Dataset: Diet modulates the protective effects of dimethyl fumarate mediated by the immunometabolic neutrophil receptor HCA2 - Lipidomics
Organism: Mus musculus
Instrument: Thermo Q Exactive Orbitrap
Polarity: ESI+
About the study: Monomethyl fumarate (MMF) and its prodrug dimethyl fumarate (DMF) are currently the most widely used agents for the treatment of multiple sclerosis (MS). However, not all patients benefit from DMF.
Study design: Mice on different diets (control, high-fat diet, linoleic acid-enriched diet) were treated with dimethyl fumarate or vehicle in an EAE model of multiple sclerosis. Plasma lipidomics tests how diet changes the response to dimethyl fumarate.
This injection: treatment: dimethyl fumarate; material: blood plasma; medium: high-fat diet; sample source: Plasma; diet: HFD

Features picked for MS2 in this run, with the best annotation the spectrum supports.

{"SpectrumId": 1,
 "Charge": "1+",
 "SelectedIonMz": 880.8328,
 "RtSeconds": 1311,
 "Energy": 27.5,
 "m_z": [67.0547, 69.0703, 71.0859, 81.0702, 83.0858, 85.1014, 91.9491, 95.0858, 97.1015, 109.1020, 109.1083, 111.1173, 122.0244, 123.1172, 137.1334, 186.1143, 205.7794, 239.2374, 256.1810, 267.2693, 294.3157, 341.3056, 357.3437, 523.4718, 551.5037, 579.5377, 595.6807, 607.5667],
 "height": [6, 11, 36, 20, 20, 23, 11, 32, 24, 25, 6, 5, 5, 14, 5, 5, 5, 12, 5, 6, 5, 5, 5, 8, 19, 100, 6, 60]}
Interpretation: Level 3: TG 52:0 | C55H106O6 | [M+NH4]+.
Annotated peaks: 67.0547 C5H7+ | 69.0703 C5H9+ | 71.0859 C5H11+ | 81.0702 C6H9+ | 83.0858 C6H11+ | 85.1014 C6H13+ | 95.0858 C7H11+ | 97.1015 C7H13+ | 109.1020 C8H13+ | 111.1173 C8H15+ | 122.0244 C6H4NO2+ | 123.1172 C9H15+ | 137.1334 C10H17+ | 186.1143 C9H16NO3+ | 239.2374 C16H31O+ | 267.2693 C18H35O+ | 294.3157 C20H40N+ | 341.3056 C21H41O3+ | 523.4718 C33H63O4+ | 551.5037 C35H67O4+ | 579.5377 C37H71O4+ | 607.5667 C39H75O4+

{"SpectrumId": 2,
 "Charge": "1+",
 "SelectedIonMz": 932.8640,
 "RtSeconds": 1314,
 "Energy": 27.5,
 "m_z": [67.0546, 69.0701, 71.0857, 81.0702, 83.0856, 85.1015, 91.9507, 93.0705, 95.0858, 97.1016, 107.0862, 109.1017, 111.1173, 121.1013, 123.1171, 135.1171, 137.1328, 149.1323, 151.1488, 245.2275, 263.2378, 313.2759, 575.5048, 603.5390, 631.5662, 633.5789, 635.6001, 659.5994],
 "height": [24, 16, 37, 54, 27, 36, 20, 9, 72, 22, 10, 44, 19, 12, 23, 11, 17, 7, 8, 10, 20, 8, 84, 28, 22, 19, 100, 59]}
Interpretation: Lipid: TG 56:2 (C59H110O6, [M+NH4]+).
Annotated peaks: 67.0546 C5H7+ | 69.0701 C5H9+ | 71.0857 C5H11+ | 81.0702 C6H9+ | 83.0856 C6H11+ | 85.1015 C6H13+ | 93.0705 C7H9+ | 95.0858 C7H11+ | 97.1016 C7H13+ | 107.0862 C8H11+ | 109.1017 C8H13+ | 111.1173 C8H15+ | 121.1013 C9H13+ | 123.1171 C9H15+ | 135.1171 C10H15+ | 137.1328 C10H17+ | 149.1323 C11H17+ | 151.1488 C11H19+ | 245.2275 C18H29+ | 263.2378 C18H31O+ | 313.2759 C19H37O3+ | 575.5048 C37H67O4+ | 603.5390 C39H71O4+ | 631.5662 C41H75O4+ | 633.5789 C41H77O4+ | 635.6001 C41H79O4+ | 659.5994 C43H79O4+

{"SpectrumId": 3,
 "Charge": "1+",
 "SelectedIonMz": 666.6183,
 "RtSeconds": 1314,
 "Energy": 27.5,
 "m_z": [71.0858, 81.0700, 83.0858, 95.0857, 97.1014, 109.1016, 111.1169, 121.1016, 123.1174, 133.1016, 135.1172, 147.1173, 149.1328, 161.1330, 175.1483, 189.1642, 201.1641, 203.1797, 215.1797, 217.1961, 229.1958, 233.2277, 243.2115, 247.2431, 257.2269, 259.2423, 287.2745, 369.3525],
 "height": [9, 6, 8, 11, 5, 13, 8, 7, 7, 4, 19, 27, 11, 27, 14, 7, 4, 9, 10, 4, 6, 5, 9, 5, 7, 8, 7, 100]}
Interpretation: CE 18:2, C45H76O2, [M+NH4]+; cholesteryl ester by its class-specific fragments.
Annotated peaks: 71.0858 C5H11+ | 81.0700 C6H9+ | 83.0858 C6H11+ | 95.0857 C7H11+ | 97.1014 C7H13+ | 109.1016 C8H13+ | 111.1169 C8H15+ | 121.1016 C9H13+ | 123.1174 C9H15+ | 133.1016 C10H13+ | 135.1172 C10H15+ | 147.1173 C11H15+ | 149.1328 C11H17+ | 161.1330 C12H17+ | 175.1483 C13H19+ | 189.1642 C14H21+ | 201.1641 C15H21+ | 203.1797 C15H23+ | 215.1797 C16H23+ | 217.1961 C16H25+ | 229.1958 C17H25+ | 233.2277 C17H29+ | 243.2115 C18H27+ | 247.2431 C18H31+ | 257.2269 C19H29+ | 259.2423 C19H31+ | 287.2745 C21H35+ | 369.3525 C27H45+

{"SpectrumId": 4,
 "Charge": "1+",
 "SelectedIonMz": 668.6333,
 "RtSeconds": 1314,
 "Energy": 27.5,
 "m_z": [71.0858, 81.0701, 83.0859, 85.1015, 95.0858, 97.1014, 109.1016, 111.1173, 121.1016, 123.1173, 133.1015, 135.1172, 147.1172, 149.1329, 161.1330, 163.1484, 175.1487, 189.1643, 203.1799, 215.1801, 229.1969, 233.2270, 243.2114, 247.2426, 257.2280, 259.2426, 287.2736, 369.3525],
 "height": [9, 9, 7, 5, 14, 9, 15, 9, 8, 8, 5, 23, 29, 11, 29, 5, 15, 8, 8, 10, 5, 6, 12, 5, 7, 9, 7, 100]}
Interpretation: Lipid: CE 18:1 (C45H78O2, [M+NH4]+).
Annotated peaks: 71.0858 C5H11+ | 81.0701 C6H9+ | 83.0859 C6H11+ | 85.1015 C6H13+ | 95.0858 C7H11+ | 97.1014 C7H13+ | 109.1016 C8H13+ | 111.1173 C8H15+ | 121.1016 C9H13+ | 123.1173 C9H15+ | 133.1015 C10H13+ | 135.1172 C10H15+ | 147.1172 C11H15+ | 149.1329 C11H17+ | 161.1330 C12H17+ | 163.1484 C12H19+ | 175.1487 C13H19+ | 189.1643 C14H21+ | 203.1799 C15H23+ | 215.1801 C16H23+ | 229.1969 C17H25+ | 233.2270 C17H29+ | 243.2114 C18H27+ | 247.2426 C18H31+ | 257.2280 C19H29+ | 259.2426 C19H31+ | 287.2736 C21H35+ | 369.3525 C27H45+

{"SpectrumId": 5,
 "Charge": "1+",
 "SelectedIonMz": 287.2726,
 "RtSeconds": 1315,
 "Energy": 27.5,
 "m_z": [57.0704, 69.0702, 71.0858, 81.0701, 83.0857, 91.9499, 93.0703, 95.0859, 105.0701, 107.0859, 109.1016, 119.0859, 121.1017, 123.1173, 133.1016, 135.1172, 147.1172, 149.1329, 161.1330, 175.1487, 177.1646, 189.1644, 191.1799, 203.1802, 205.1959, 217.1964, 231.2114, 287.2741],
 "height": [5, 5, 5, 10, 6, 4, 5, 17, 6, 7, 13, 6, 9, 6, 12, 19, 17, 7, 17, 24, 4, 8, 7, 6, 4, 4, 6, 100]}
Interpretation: The ion is C21H35+.
Annotated peaks: 57.0704 C4H9+ | 69.0702 C5H9+ | 71.0858 C5H11+ | 81.0701 C6H9+ | 83.0857 C6H11+ | 93.0703 C7H9+ (C14H26 lost) | 95.0859 C7H11+ (C14H24 lost) | 105.0701 C8H9+ (C13H26 lost) | 107.0859 C8H11+ (C13H24 lost) | 109.1016 C8H13+ (C13H22 lost) | 119.0859 C9H11+ (C12H24 lost) | 121.1017 C9H13+ (C12H22 lost) | 123.1173 C9H15+ (C12H20 lost) | 133.1016 C10H13+ (C11H22 lost) | 135.1172 C10H15+ (C11H20 lost) | 147.1172 C11H15+ (C10H20 lost) | 149.1329 C11H17+ (C10H18 lost) | 161.1330 C12H17+ (C9H18 lost) | 175.1487 C13H19+ (C8H16 lost) | 177.1646 C13H21+ (C8H14 lost) | 189.1644 C14H21+ (C7H14 lost) | 191.1799 C14H23+ (C7H12 lost) | 203.1802 C15H23+ (C6H12 lost) | 205.1959 C15H25+ (C6H10 lost) | 217.1964 C16H25+ (C5H10 lost) | 231.2114 C17H27+ (C4H8 lost) | 287.2741 C21H35+ (precursor)

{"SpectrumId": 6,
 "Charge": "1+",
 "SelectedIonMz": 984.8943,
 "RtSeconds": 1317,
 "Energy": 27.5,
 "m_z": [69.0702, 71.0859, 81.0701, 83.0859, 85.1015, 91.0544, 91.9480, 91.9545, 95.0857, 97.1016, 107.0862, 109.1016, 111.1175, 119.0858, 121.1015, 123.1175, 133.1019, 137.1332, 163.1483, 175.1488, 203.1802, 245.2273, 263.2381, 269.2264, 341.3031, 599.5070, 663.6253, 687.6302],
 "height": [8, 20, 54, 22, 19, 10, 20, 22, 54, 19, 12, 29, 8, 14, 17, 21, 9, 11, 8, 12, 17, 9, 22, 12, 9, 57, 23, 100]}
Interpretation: triacylglycerol; TG 60:4; C63H114O6; [M+NH4]+.
Annotated peaks: 69.0702 C5H9+ | 71.0859 C5H11+ | 81.0701 C6H9+ | 83.0859 C6H11+ | 85.1015 C6H13+ | 91.0544 C7H7+ | 95.0857 C7H11+ | 97.1016 C7H13+ | 107.0862 C8H11+ | 109.1016 C8H13+ | 111.1175 C8H15+ | 119.0858 C9H11+ | 121.1015 C9H13+ | 123.1175 C9H15+ | 133.1019 C10H13+ | 137.1332 C10H17+ | 163.1483 C12H19+ | 175.1488 C13H19+ | 203.1802 C15H23+ | 245.2273 C18H29+ | 263.2381 C18H31O+ | 269.2264 C20H29+ | 599.5070 C39H67O4+ | 663.6253 C43H83O4+ | 687.6302 C45H83O4+

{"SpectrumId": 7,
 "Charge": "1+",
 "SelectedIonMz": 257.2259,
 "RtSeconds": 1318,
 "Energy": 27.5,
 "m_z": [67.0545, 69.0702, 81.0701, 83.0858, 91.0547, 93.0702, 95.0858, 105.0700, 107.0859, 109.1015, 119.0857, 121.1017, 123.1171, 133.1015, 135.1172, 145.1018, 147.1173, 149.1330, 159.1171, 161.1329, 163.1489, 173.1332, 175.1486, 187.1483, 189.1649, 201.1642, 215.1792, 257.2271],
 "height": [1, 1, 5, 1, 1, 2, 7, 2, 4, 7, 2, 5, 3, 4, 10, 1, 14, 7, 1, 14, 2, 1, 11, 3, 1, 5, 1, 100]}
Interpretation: The ion is C19H29+. Class: Steroids and steroid derivatives.
Annotated peaks: 67.0545 C5H7+ (C14H22 lost) | 69.0702 C5H9+ (C14H20 lost) | 81.0701 C6H9+ (C13H20 lost) | 83.0858 C6H11+ (C13H18 lost) | 91.0547 C7H7+ (C12H22 lost) | 93.0702 C7H9+ (C12H20 lost) | 95.0858 C7H11+ (C12H18 lost) | 105.0700 C8H9+ (C11H20 lost) | 107.0859 C8H11+ (C11H18 lost) | 109.1015 C8H13+ (C11H16 lost) | 119.0857 C9H11+ (C10H18 lost) | 121.1017 C9H13+ (C10H16 lost) | 123.1171 C9H15+ (C10H14 lost) | 133.1015 C10H13+ (C9H16 lost) | 135.1172 C10H15+ (C9H14 lost) | 145.1018 C11H13+ (C8H16 lost) | 147.1173 C11H15+ (C8H14 lost) | 149.1330 C11H17+ (C8H12 lost) | 159.1171 C12H15+ (C7H14 lost) | 161.1329 C12H17+ (C7H12 lost) | 163.1489 C12H19+ (C7H10 lost) | 173.1332 C13H17+ (C6H12 lost) | 175.1486 C13H19+ (C6H10 lost) | 187.1483 C14H19+ (C5H10 lost) | 189.1649 C14H21+ (C5H8 lost) | 201.1642 C15H21+ (C4H8 lost) | 215.1792 C16H23+ (C3H6 lost) | 257.2271 C19H29+ (precursor)
Ranked candidates: 17% Androstane-3,17-diol, CC12CCC3C(CCC4CC(O)CCC43C)C1CCC2O as [M+H-2H2O]+ | 9% CC12CCCC1C1CC=C3CC(O)CCC3(C)C1CC2 as [M+H-H2O]+ | 9% CC12CCCC=C1CCC1C2CCC2(C)C(O)CCC12 as [M+H-H2O]+ | 65% something else

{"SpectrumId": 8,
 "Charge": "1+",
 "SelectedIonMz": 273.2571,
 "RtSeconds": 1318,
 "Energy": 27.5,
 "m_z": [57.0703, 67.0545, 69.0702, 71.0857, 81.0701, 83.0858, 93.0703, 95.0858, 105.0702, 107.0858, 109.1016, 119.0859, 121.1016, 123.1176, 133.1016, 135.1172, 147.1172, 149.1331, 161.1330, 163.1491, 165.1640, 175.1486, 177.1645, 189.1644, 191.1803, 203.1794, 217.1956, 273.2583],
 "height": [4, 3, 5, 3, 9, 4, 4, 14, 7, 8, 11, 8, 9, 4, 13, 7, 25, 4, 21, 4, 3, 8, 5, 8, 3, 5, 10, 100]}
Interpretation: The ion is C20H33+.
Annotated peaks: 57.0703 C4H9+ | 67.0545 C5H7+ | 69.0702 C5H9+ | 71.0857 C5H11+ | 81.0701 C6H9+ (C14H24 lost) | 83.0858 C6H11+ (C14H22 lost) | 93.0703 C7H9+ (C13H24 lost) | 95.0858 C7H11+ (C13H22 lost) | 105.0702 C8H9+ (C12H24 lost) | 107.0858 C8H11+ (C12H22 lost) | 109.1016 C8H13+ (C12H20 lost) | 119.0859 C9H11+ (C11H22 lost) | 121.1016 C9H13+ (C11H20 lost) | 123.1176 C9H15+ (C11H18 lost) | 133.1016 C10H13+ (C10H20 lost) | 135.1172 C10H15+ (C10H18 lost) | 147.1172 C11H15+ (C9H18 lost) | 149.1331 C11H17+ (C9H16 lost) | 161.1330 C12H17+ (C8H16 lost) | 163.1491 C12H19+ (C8H14 lost) | 165.1640 C12H21+ (C8H12 lost) | 175.1486 C13H19+ (C7H14 lost) | 177.1645 C13H21+ (C7H12 lost) | 189.1644 C14H21+ (C6H12 lost) | 191.1803 C14H23+ (C6H10 lost) | 203.1794 C15H23+ (C5H10 lost) | 217.1956 C16H25+ (C4H8 lost) | 273.2583 C20H33+ (precursor)
